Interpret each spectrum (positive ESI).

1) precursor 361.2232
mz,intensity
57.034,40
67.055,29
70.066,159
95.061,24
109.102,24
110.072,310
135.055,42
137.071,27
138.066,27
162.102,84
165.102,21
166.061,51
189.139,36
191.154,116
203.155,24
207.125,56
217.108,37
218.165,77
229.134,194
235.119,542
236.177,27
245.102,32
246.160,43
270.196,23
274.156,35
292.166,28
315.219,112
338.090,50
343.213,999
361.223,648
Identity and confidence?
The ion is best explained as C19H29N4O3+. It comes off at 1.5 min.
Peak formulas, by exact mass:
70.066: C4H8N+
110.072: C5H8N3+
135.055: C7H7N2O+
162.102: C9H12N3+ loss of C10H17NO3
166.061: C7H8N3O2+ loss of C12H21NO
191.154: C12H19N2+ loss of C7H10N2O3
207.125: C10H15N4O+ loss of C9H14O2
218.165: C13H20N3+ loss of C6H9NO3
229.134: C14H17N2O+ loss of C5H12N2O2
235.119: C11H15N4O2+ loss of C8H14O
246.160: C14H20N3O+ loss of C5H9NO2
315.219: C18H27N4O+ loss of CH2O2
343.213: C19H27N4O2+ loss of H2O
361.223: C19H29N4O3+ (precursor)

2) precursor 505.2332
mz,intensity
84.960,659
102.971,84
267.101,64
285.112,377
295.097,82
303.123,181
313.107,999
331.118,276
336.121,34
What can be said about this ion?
Unknown. It comes off at 1.7 min.

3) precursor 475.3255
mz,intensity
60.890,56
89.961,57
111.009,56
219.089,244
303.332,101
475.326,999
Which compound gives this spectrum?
Ion C24H44N4NaO4+, likely [M+Na]+ of C24H44N4O4; structure open. Class: Lactams. Another ion of the same compound would help confirm this. It comes off at 1.7 min.
Peak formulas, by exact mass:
111.009: C5H3O3+
219.089: C10H11N4O2+
475.326: C24H44N4NaO4+ (precursor)

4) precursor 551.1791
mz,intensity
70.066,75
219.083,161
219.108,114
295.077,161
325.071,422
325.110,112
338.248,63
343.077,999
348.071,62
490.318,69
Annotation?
Not annotated. It comes off at 1.7 min.

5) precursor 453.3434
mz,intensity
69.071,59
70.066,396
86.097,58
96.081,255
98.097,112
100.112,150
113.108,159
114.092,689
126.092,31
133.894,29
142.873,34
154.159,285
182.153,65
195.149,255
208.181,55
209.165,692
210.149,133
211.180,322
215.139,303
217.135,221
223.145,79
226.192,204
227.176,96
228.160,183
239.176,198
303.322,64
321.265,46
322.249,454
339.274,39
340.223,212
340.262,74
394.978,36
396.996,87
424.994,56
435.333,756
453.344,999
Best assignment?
The ion is C24H45N4O4+. Class: Lactams. It comes off at 1.7 min.
Peak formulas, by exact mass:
69.071: C5H9+
70.066: C4H8N+
86.097: C5H12N+
96.081: C6H10N+
98.097: C6H12N+
100.112: C6H14N+
113.108: C6H13N2+
114.092: C6H12NO+
126.092: C7H12NO+
154.159: C10H20N+
195.149: C11H19N2O+
208.181: C12H22N3+
209.165: C12H21N2O+
210.149: C12H20NO2+
211.180: C12H23N2O+
215.139: C10H19N2O3+
217.135: C13H17N2O+
223.145: C12H19N2O2+
226.192: C12H24N3O+
227.176: C12H23N2O2+
228.160: C12H22NO3+
239.176: C13H23N2O2+
321.265: C18H33N4O+ loss of C6H12O3
322.249: C18H32N3O2+ loss of C6H13NO2
340.223: C17H30N3O4+ loss of C7H15N
435.333: C24H43N4O3+ loss of H2O
453.344: C24H45N4O4+ (precursor)

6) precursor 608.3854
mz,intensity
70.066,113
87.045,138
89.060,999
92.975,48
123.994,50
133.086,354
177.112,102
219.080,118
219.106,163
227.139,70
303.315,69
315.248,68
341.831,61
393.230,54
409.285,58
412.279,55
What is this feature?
[M+NH4]+ of C26H54O14: HO-PEG13-OH, OCCOCCOCCOCCOCCOCCOCCOCCOCCOCCOCCOCCOCCO. Class: Organooxygen compounds. It comes off at 1.8 min.
Structure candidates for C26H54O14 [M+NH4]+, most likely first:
HO-PEG13-OH, OCCOCCOCCOCCOCCOCCOCCOCCOCCOCCOCCOCCOCCO (92%)
none of these (8%)
Peak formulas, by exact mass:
87.045: C4H7O2+
89.060: C4H9O2+
133.086: C6H13O3+
177.112: C8H17O4+
219.080: C16H11O+

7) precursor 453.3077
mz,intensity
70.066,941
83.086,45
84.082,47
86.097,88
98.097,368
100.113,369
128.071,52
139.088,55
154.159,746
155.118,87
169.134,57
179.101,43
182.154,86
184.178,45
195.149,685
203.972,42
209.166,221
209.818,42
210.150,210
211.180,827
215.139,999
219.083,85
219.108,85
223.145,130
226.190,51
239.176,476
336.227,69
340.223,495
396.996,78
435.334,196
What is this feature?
Ion C23H41N4O5+, likely [M+H]+ of C23H40N4O5; structure open. It comes off at 1.8 min.
Peak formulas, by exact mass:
70.066: C4H8N+
83.086: C6H11+
84.082: C5H10N+
86.097: C5H12N+
98.097: C6H12N+
100.113: C6H14N+
128.071: C6H10NO2+
139.088: C7H11N2O+
154.159: C10H20N+
155.118: C8H15N2O+
169.134: C9H17N2O+
182.154: C11H20NO+
195.149: C11H19N2O+
209.166: C12H21N2O+
210.150: C12H20NO2+
211.180: C12H23N2O+
215.139: C10H19N2O3+
223.145: C12H19N2O2+
239.176: C13H23N2O2+
340.223: C17H30N3O4+ loss of C6H11NO

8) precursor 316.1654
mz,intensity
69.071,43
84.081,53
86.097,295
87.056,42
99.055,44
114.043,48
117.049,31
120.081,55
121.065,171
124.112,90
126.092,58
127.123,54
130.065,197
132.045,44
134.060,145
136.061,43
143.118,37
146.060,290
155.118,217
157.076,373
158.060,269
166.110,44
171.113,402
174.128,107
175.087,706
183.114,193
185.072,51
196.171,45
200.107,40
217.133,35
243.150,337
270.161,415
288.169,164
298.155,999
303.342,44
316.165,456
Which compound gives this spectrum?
[M+H]+ of C17H21N3O3; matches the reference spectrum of CC(C)CC1NC(=O)C2CC3(O)c4ccccc4NC3N2C1=O. Isomers are not excluded. Compound class: Indoles and derivatives. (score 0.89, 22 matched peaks). It comes off at 1.8 min.
Peak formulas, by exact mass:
84.081: C5H10N+
86.097: C5H12N+
120.081: C8H10N+ loss of C9H12N2O3
126.092: C7H12NO+ loss of C10H10N2O2
127.123: C7H15N2+ loss of C10H7NO3
130.065: C9H8N+ loss of C8H14N2O3
132.045: C8H6NO+ loss of C9H16N2O2
134.060: C8H8NO+ loss of C9H14N2O2
143.118: C7H15N2O+ loss of C10H7NO2
146.060: C9H8NO+ loss of C8H14N2O2
155.118: C8H15N2O+ loss of C9H7NO2
157.076: C10H9N2+ loss of C7H13NO3
158.060: C10H8NO+ loss of C7H14N2O2
171.113: C8H15N2O2+ loss of C9H7NO
175.087: C10H11N2O+ loss of C7H11NO2
183.114: C9H15N2O2+ loss of C8H7NO
185.072: C11H9N2O+ loss of C6H13NO2
243.150: C15H19N2O+ loss of C2H3NO2
270.161: C16H20N3O+ loss of CH2O2
298.155: C17H20N3O2+ loss of H2O
316.165: C17H22N3O3+ (precursor)

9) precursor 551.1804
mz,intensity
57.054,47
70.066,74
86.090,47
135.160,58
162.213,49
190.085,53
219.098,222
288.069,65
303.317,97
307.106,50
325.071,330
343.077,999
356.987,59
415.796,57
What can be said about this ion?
No annotation. It comes off at 1.9 min.

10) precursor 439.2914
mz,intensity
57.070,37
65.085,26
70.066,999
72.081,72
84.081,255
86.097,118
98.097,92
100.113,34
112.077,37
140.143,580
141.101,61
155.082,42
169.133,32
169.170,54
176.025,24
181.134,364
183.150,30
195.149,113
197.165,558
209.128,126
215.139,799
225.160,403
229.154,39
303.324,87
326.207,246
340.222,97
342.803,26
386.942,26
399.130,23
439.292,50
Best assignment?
Ion C22H39N4O5+, likely [M+H]+ of C22H38N4O5; structure open. Class: Carboxylic acids and derivatives. It comes off at 1.9 min.
Peak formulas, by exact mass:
70.066: C4H8N+
72.081: C4H10N+
84.081: C5H10N+
86.097: C5H12N+
98.097: C6H12N+
140.143: C9H18N+
155.082: C7H11N2O2+
169.170: C10H21N2+
181.134: C10H17N2O+
195.149: C11H19N2O+
197.165: C11H21N2O+
215.139: C10H19N2O3+
225.160: C12H21N2O2+
439.292: C22H39N4O5+ (precursor)

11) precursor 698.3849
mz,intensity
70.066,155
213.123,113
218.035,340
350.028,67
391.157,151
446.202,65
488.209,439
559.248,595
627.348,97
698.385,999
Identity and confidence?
No confident match or formula. It comes off at 1.9 min.

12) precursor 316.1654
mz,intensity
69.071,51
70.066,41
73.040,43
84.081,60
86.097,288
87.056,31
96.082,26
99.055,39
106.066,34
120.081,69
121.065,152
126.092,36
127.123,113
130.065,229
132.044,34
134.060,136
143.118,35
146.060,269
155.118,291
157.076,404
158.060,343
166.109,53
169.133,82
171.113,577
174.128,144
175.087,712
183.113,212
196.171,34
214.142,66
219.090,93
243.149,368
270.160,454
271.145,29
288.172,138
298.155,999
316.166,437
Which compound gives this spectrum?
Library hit: CC(C)CC1NC(=O)C2CC3(O)c4ccccc4NC3N2C1=O; C17H21N3O3; [M+H]+. No standard was run, so an isomer is possible. Compound class: Organoheterocyclic compounds / Indoles and derivatives. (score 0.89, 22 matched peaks). It comes off at 1.9 min.
Peak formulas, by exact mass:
73.040: C2H5N2O+
84.081: C5H10N+
86.097: C5H12N+
120.081: C8H10N+ loss of C9H12N2O3
126.092: C7H12NO+ loss of C10H10N2O2
127.123: C7H15N2+ loss of C10H7NO3
130.065: C9H8N+ loss of C8H14N2O3
132.044: C8H6NO+ loss of C9H16N2O2
134.060: C8H8NO+ loss of C9H14N2O2
143.118: C7H15N2O+ loss of C10H7NO2
146.060: C9H8NO+ loss of C8H14N2O2
155.118: C8H15N2O+ loss of C9H7NO2
157.076: C10H9N2+ loss of C7H13NO3
158.060: C10H8NO+ loss of C7H14N2O2
171.113: C8H15N2O2+ loss of C9H7NO
175.087: C10H11N2O+ loss of C7H11NO2
183.113: C9H15N2O2+ loss of C8H7NO
243.149: C15H19N2O+ loss of C2H3NO2
270.160: C16H20N3O+ loss of CH2O2
288.172: C16H22N3O2+ loss of CO
298.155: C17H20N3O2+ loss of H2O
316.166: C17H22N3O3+ (precursor)

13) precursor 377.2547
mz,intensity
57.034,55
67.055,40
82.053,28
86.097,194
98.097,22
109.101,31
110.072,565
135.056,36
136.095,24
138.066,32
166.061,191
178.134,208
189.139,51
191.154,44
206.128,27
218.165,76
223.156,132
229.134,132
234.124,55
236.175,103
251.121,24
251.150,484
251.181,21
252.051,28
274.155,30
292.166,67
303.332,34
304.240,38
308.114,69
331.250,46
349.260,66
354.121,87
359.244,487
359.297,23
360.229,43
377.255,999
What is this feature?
The ion is C20H33N4O3+. It comes off at 1.9 min.
Peak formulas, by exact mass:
57.034: C3H5O+
67.055: C5H7+
86.097: C5H12N+
109.101: C8H13+
110.072: C5H8N3+
135.056: C7H7N2O+
138.066: C6H8N3O+
166.061: C7H8N3O2+
178.134: C10H16N3+ loss of C10H17NO3
189.139: C12H17N2+ loss of C8H16N2O3
191.154: C12H19N2+ loss of C8H14N2O3
206.128: C11H16N3O+ loss of C9H17NO2
218.165: C13H20N3+ loss of C7H13NO3
223.156: C11H19N4O+ loss of C9H14O2
229.134: C14H17N2O+ loss of C6H16N2O2
234.124: C12H16N3O2+ loss of C8H17NO
251.150: C12H19N4O2+ loss of C8H14O
274.155: C15H20N3O2+ loss of C5H13NO
292.166: C15H22N3O3+ loss of C5H11N
331.250: C19H31N4O+ loss of CH2O2
359.244: C20H31N4O2+ loss of H2O
360.229: C20H30N3O3+ loss of NH3
377.255: C20H33N4O3+ (precursor)

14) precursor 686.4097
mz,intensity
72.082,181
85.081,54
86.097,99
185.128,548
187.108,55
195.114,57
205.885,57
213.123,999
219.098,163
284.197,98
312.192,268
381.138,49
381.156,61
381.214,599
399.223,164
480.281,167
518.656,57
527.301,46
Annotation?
Unassigned. It comes off at 2.0 min.

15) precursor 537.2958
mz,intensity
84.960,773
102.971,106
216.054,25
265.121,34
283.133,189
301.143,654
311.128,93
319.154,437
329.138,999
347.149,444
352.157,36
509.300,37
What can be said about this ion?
Unknown. It comes off at 2.0 min.

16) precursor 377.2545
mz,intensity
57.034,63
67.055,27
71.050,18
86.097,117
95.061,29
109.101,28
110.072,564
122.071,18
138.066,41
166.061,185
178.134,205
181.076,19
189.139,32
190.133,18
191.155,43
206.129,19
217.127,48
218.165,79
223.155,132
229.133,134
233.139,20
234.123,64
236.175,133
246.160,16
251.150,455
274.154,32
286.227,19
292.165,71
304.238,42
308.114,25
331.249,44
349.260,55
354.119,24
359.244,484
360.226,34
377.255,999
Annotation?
The ion is C20H33N4O3+. It comes off at 2.0 min.
Peak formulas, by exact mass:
57.034: C3H5O+
67.055: C5H7+
86.097: C5H12N+
95.061: C5H7N2+
109.101: C8H13+
110.072: C5H8N3+
138.066: C6H8N3O+
166.061: C7H8N3O2+
178.134: C10H16N3+ loss of C10H17NO3
189.139: C12H17N2+ loss of C8H16N2O3
191.155: C12H19N2+ loss of C8H14N2O3
218.165: C13H20N3+ loss of C7H13NO3
223.155: C11H19N4O+ loss of C9H14O2
229.133: C14H17N2O+ loss of C6H16N2O2
234.123: C12H16N3O2+ loss of C8H17NO
236.175: C13H22N3O+ loss of C7H11NO2
251.150: C12H19N4O2+ loss of C8H14O
292.165: C15H22N3O3+ loss of C5H11N
331.249: C19H31N4O+ loss of CH2O2
349.260: C19H33N4O2+ loss of CO
359.244: C20H31N4O2+ loss of H2O
377.255: C20H33N4O3+ (precursor)

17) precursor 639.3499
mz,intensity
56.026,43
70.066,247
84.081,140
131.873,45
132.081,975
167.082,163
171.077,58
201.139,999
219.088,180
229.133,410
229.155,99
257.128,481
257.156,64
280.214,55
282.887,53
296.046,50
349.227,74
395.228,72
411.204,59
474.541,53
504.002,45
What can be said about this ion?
Ion C33H47N6O7+, likely [M+H]+ of C33H46N6O7; structure open. It comes off at 2.1 min.
Peak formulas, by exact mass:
70.066: C4H8N+
84.081: C5H10N+
132.081: C9H10N+
167.082: C8H11N2O2+
171.077: C7H11N2O3+
201.139: C13H17N2+
229.133: C14H17N2O+
229.155: C11H21N2O3+
257.128: C13H15N5O+•
280.214: C14H26N5O+
411.204: C22H27N4O4+

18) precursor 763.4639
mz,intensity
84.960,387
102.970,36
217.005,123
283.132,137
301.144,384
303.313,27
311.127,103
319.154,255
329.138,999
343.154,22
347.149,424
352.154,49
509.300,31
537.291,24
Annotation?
No confident match or formula. It comes off at 2.2 min.

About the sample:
Organism or sample type: Staphylococcus
MS platform: Q Exactive HF
Preparation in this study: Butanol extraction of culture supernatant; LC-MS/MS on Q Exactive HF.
Study design: Butanol-extracted peptides from bacterial culture supernatants of Staphylococcus were analysed by non-targeted LC-MS/MS. The design includes heterologous expression of an antimicrobial peptide gene cluster and knockouts of individual cluster genes, plus cultures in different media.
Medium: BHI
Data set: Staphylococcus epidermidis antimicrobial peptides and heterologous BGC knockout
